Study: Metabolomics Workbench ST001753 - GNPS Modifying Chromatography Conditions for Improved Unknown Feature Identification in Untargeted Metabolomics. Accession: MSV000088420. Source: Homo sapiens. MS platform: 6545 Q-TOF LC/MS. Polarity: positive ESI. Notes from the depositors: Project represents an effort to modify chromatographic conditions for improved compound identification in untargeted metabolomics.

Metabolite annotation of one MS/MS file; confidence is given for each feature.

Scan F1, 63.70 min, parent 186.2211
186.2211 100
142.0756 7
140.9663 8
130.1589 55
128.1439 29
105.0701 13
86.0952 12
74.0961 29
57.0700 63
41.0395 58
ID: The ion is C12H28N+.
Annotated peaks: 186.2211 C12H28N+ precursor; 130.1589 C8H20N+; 128.1439 C8H18N+; 86.0952 C5H12N+; 74.0961 C4H12N+; 57.0700 C4H9+; 41.0395 C3H5+

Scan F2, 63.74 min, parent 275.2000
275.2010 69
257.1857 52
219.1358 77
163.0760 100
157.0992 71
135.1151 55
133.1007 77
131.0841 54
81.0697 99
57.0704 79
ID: The ion is C18H27O2+.
Annotated peaks: 275.2010 C18H27O2+ precursor; 219.1358 C14H19O2+; 163.0760 C10H11O2+; 133.1007 C10H13+; 131.0841 C10H11+; 81.0697 C6H9+; 57.0704 C4H9+
Possible structures for C18H26O2 [M+H]+ (probability): 0.13 Nandrolone, CC12CCC3C4CCC(=O)C=C4CCC3C1CCC2O; 0.03 6-[5]-ladderane-hexanoic acid, O=C(O)CCCCCC1CC2C1C1C3C4CCC4C3C21; 0.84 none of these

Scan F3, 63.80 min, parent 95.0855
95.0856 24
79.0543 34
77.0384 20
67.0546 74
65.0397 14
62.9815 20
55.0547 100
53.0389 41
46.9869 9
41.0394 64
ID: The ion is C7H11+.
Annotated peaks: 95.0856 C7H11+ precursor; 79.0543 C6H7+; 67.0546 C5H7+; 65.0397 C5H5+; 55.0547 C4H7+; 53.0389 C4H5+; 41.0394 C3H5+

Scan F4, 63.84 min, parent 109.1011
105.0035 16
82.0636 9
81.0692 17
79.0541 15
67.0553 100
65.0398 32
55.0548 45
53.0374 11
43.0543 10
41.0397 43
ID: The ion is C8H13+.
Annotated peaks: 81.0692 C6H9+; 79.0541 C6H7+; 67.0553 C5H7+; 55.0548 C4H7+; 53.0374 C4H5+; 43.0543 C3H7+; 41.0397 C3H5+

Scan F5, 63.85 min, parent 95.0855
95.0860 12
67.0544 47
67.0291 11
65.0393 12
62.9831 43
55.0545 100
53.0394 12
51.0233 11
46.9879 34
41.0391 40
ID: The ion is C7H11+.
Annotated peaks: 95.0860 C7H11+ precursor; 67.0544 C5H7+; 65.0393 C5H5+; 55.0545 C4H7+; 53.0394 C4H5+; 51.0233 C4H3+; 41.0391 C3H5+

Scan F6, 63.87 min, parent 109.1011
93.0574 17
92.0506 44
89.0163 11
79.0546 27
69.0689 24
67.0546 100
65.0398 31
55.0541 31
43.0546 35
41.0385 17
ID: The ion is C8H13+.
Annotated peaks: 79.0546 C6H7+; 69.0689 C5H9+; 67.0546 C5H7+; 55.0541 C4H7+; 43.0546 C3H7+; 41.0385 C3H5+

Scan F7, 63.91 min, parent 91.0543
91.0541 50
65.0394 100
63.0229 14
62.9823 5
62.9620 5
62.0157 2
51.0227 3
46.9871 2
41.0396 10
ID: The ion is C7H7+.
Annotated peaks: 91.0541 C7H7+ precursor; 65.0394 C5H5+; 63.0229 C5H3+; 41.0396 C3H5+

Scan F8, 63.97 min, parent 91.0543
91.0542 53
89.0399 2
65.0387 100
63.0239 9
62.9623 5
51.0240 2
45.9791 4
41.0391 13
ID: The ion is C7H7+.
Annotated peaks: 91.0542 C7H7+ precursor; 65.0387 C5H5+; 63.0239 C5H3+; 41.0391 C3H5+

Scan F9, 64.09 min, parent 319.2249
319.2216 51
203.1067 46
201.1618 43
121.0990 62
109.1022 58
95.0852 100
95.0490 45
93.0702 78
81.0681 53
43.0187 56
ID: The ion is C18H32NaO3+. Another ion of the same compound would help confirm this.
Annotated peaks: 319.2216 C18H32NaO3+ precursor; 109.1022 C8H13+; 95.0852 C7H11+; 95.0490 C6H7O+; 93.0702 C7H9+; 43.0187 C2H3O+

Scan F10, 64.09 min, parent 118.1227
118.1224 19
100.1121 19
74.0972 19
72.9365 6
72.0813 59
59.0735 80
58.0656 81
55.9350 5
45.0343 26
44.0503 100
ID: Level 3: C6H15NO | [M+H]+ | N,N-Diethylethanolamine or isomer | N(CC)(CC)CCO.
Annotated peaks: 118.1224 C6H16NO+ precursor; 100.1121 C6H14N+; 74.0972 C4H12N+; 72.0813 C4H10N+; 58.0656 C3H8N+; 45.0343 C2H5O+; 44.0503 C2H6N+

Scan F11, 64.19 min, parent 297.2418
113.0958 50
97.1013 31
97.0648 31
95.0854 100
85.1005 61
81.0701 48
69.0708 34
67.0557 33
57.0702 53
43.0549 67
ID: The ion is C18H33O3+.
Annotated peaks: 113.0958 C7H13O+; 97.1013 C7H13+; 97.0648 C6H9O+; 95.0854 C7H11+; 85.1005 C6H13+; 81.0701 C6H9+; 69.0708 C5H9+; 57.0702 C4H9+; 43.0549 C3H7+

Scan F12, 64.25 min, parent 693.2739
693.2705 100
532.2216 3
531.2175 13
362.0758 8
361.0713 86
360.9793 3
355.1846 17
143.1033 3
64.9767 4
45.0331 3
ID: Likely formula C32H46O15 ([M+Na]+, ion C32H46NaO15+).
Annotated peaks: 693.2705 C32H46NaO15+ precursor; 531.2175 C26H36NaO10+; 355.1846 C20H28NaO4+
